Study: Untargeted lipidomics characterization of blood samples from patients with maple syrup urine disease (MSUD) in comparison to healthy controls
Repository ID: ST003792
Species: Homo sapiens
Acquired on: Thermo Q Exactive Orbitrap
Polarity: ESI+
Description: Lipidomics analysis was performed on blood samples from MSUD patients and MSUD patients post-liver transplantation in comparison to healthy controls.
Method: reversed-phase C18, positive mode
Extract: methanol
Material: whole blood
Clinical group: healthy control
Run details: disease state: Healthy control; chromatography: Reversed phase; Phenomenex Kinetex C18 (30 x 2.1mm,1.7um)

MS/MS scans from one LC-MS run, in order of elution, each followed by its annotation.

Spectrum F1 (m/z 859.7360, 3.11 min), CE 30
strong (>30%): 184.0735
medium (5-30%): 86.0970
No confident match or formula.

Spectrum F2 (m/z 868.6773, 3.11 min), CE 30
strong (>30%): 184.0736 [C5H15NO4P+]
medium (5-30%): 86.0970 [C5H12N+]
weak (<5%): 78.0556 87.8957 92.9826 111.1402 149.0597 374.3185 737.0258 851.1103
phosphatidylcholine; PC 42:3; C50H94NO8P; [M+H]+.

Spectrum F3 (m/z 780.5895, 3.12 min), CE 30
strong (>30%): 81.0708 [C6H9+] 93.0707 [C7H9+] 389.3057 [C25H41O3+]
medium (5-30%): 59.0614 67.0551 [C5H7+] 69.0710 [C5H9+] 71.0865 [C5H11+] 79.0549 [C6H7+] 83.0863 [C6H11+] 91.0552 [C7H7+] 95.0862 [C7H11+] 97.0654 [C6H9O+] 102.1282 [C6H16N+] 105.0704 [C8H9+] 107.0862 [C8H11+] 109.1014 [C8H13+] 118.1233 [C6H16NO+] 119.0860 [C9H11+] 121.1019 [C9H13+] 131.0865 [C10H11+] 133.1012 [C10H13+] 135.1176 [C10H15+] 145.1017 [C11H13+] 184.0732 [C9H12O4+•] 294.3158 307.2967 361.2741 392.2923
The ion is C45H83NO7P+. Class: Glycerophospholipids. Confidence 1.00.

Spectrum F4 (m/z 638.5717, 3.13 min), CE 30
strong (>30%): 339.2897 603.5354
medium (5-30%): 57.0709 [C4H9+] 67.0555 [C5H7+] 69.0709 [C5H9+] 81.0708 [C6H9+] 83.0864 [C6H11+] 95.0863 [C7H11+] 97.1019 [C7H13+] 109.1018 [C8H13+] 111.1174 [C8H15+] 121.1017 [C9H13+] 135.1171 [C10H15+] 149.1327 [C11H17+] 265.2526
weak (<5%): 55.0553 [C4H7+] 57.0346 71.0866 79.0550 85.1021 93.0706 [C7H9+] 107.0863 [C8H11+] 123.1172 139.1119 247.2422 337.2734 341.3058 [C21H41O3+]
DG 18:1_18:1, C39H72O5, [M+NH4]+; diacylglycerol by its class-specific fragments.

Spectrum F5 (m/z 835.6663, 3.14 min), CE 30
strong (>30%): 86.0972 [C5H12N+] 184.0735 652.5983
medium (5-30%): 93.0705 [C7H9+] 119.0857 [C9H11+] 164.1723 178.1098 183.8826 342.7242 543.8787 555.4940 [C34H68O3P+]
The ion is C47H93N2NaO6P+. Class: Sphingolipids. Another ion of the same compound would help confirm this. Confidence 0.98.

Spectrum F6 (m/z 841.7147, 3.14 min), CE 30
strong (>30%): 184.0734 [C5H15NO4P+]
medium (5-30%): 86.0973 [C5H12N+]
weak (<5%): 125.0001
Lipid: SM 44:2;O2 (C49H97N2O6P, [M+H]+).

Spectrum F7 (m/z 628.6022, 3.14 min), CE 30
strong (>30%): 262.2531 264.2687
medium (5-30%): 250.2527 252.2692 [C17H34N+] 280.2635 282.2798 [C18H36NO+]
weak (<5%): 81.0706 82.0659 95.0862
Level 3: Cer 42:3;O2 | C42H79NO3 | [M+H-H2O]+.

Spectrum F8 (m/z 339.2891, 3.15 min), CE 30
strong (>30%): 121.1019 [C9H13+] 339.2897 [precursor]
medium (5-30%): 57.0345 [C3H5O+] 83.0865 [C6H11+] 91.0467 97.1017 [C7H13+] 97.9611 109.1015 [C8H13+] 173.1332 [C13H17+]
The ion is C21H39O3+. May be an in-source fragment. Confidence 1.00.

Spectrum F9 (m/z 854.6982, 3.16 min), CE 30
strong (>30%): 184.0735 [C5H15NO4P+]
medium (5-30%): 86.0972 [C5H12N+]
weak (<5%): 124.9999 162.9561 185.0773
ether phosphatidylcholine; PC O-42:3; C50H96NO7P; [M+H]+.

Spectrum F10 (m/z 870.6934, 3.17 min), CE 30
strong (>30%): 184.0736 [C5H15NO4P+]
medium (5-30%): 86.0973 [C5H12N+]
weak (<5%): 125.0001
Ion C50H97NO8P+, likely [M+H]+ of C50H96NO8P; structure open. Class: Glycerophospholipids. Confidence 0.98.

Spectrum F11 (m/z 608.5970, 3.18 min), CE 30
strong (>30%): 236.2378 [C16H30N+] 250.2533 [C17H32N+]
medium (5-30%): 238.2538 [C16H32N+] 254.2488 [C16H32NO+] 264.2686 268.2635
weak (<5%): 224.2378 236.2614 282.2792
Ion C39H78NO3+, likely [M+H]+ of C39H77NO3; structure open. Confidence 0.97.

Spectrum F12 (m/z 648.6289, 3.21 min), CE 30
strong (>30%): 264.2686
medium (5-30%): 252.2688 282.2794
Lipid: Cer 18:1;O2/24:1 (C42H81NO3, [M+H]+).

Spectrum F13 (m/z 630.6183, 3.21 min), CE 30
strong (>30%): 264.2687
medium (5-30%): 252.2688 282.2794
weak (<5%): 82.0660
Lipid: Cer 18:1;O2/24:1 (C42H81NO3, [M+H-H2O]+).

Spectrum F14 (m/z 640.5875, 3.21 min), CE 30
strong (>30%): 95.0864 [C7H11+] 339.2896 341.3054 605.5516 [C39H73O4+ loss of H2O + NH3]
medium (5-30%): 57.0344 [C3H5O+] 57.0710 [C4H9+] 67.0552 [C5H7+] 69.0709 [C5H9+] 71.0866 [C5H11+] 81.0707 [C6H9+] 83.0865 [C6H11+] 85.1021 [C6H13+] 97.1018 [C7H13+] 109.1018 [C8H13+] 111.1171 [C8H15+] 121.1016 [C9H13+] 123.1171 [C9H15+] 135.1169 [C10H15+] 247.2431 [C18H31+] 265.2532 [C18H33O+] 285.2789
weak (<5%): 55.0552 [C4H7+] 89.0608 107.0859 137.1326 [C10H17+] 165.1637 267.2672 313.2720
diacylglycerol; DG 18:0_18:1; C39H74O5; [M+NH4]+.

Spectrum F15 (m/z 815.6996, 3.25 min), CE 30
strong (>30%): 184.0736 [C5H15NO4P+]
medium (5-30%): 86.0973 [C5H12N+]
weak (<5%): 125.0002
[M+H]+ of SM 42:1;O2, C47H95N2O6P (rule-based lipid annotation).

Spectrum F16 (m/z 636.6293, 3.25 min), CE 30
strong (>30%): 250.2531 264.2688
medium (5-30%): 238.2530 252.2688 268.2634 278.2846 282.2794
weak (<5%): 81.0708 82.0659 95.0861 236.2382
[M+H]+ of Cer 41:1;O2, C41H81NO3 (rule-based lipid annotation).

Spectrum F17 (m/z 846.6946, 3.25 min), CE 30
strong (>30%): 184.0735 [C5H15NO4P+]
medium (5-30%): 86.0973 [C5H12N+] 185.0773 186.0779
weak (<5%): 60.0817 125.0004 [C2H6O4P+]
[M+H]+ of PC 40:0, C48H96NO8P (rule-based lipid annotation).

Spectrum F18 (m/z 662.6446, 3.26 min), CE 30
strong (>30%): 250.2531 264.2689 278.2845
medium (5-30%): 252.2681 262.2531 266.2849 [C18H36N+] 282.2799 [C18H36NO+] 296.2954 [C19H38NO+]
weak (<5%): 57.0708 60.0454 63.9358 81.0707 82.0659 95.0864 107.0865 200.9970 240.1666 264.2420 268.2634 278.2531 278.7509 309.3096 482.5187 657.2944
Lipid: Cer 43:2;O2 (C43H83NO3, [M+H]+).

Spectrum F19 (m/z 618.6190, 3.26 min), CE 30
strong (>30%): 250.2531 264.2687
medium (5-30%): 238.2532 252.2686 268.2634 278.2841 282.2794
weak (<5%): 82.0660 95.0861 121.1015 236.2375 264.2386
Lipid: Cer 41:1;O2 (C41H81NO3, [M+H-H2O]+). Only the total of carbons and double bonds is known.

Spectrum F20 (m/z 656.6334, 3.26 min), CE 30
strong (>30%): 57.0709 [C4H9+] 71.0866 [C5H11+] 81.0706 [C6H9+] 85.1019 [C6H13+] 95.0862 [C7H11+] 109.1017 [C8H13+] 262.2533 264.2689 383.3148 439.3793
medium (5-30%): 67.9465 69.0707 [C5H9+] 83.0865 [C6H11+] 88.1128 [C5H14N+] 160.1305 183.1754 [C12H23O+] 191.9453 252.2666 282.2779 355.2841 366.1685 377.4251 380.2658 411.3460 459.3048 467.4087 485.5212 495.4434
ceramide; Cer 44:3;O2; C44H83NO3; [M+H-H2O]+. Only the total of carbons and double bonds is known.

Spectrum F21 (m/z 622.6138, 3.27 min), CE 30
strong (>30%): 236.2377 [C16H30N+] 264.2686
medium (5-30%): 252.2692 [C17H34N+] 254.2482 [C16H32NO+] 282.2804 [C18H36NO+]
weak (<5%): 82.0657 88.1131 95.0865 224.2372
Level 3: Cer 40:1;O2 | C40H79NO3 | [M+H]+.

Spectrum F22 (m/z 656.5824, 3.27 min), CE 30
strong (>30%): 57.0711 [C4H9+] 71.0865 [C5H11+] 85.1020 [C6H13+] 95.0863 [C7H11+] 109.1017 [C8H13+] 264.2690 [C18H34N+] 383.3174 [C23H43O4+] 411.3458 439.3777
medium (5-30%): 57.0734 67.0550 [C5H7+] 71.0502 [C4H7O+] 75.0444 [C3H7O2+] 81.0705 [C6H9+] 83.0863 [C6H11+] 97.1018 [C7H13+] 99.0810 [C6H11O+] 123.1176 [C9H15+] 240.1746 262.2534 [C18H32N+] 282.2805 [C18H36NO+] 315.8878 317.1532 329.2288 355.2869 [C21H39O4+] 369.3487 463.4769 467.4114 [C29H55O4+]
The ion is C39H78NO6+. Confidence 1.00.
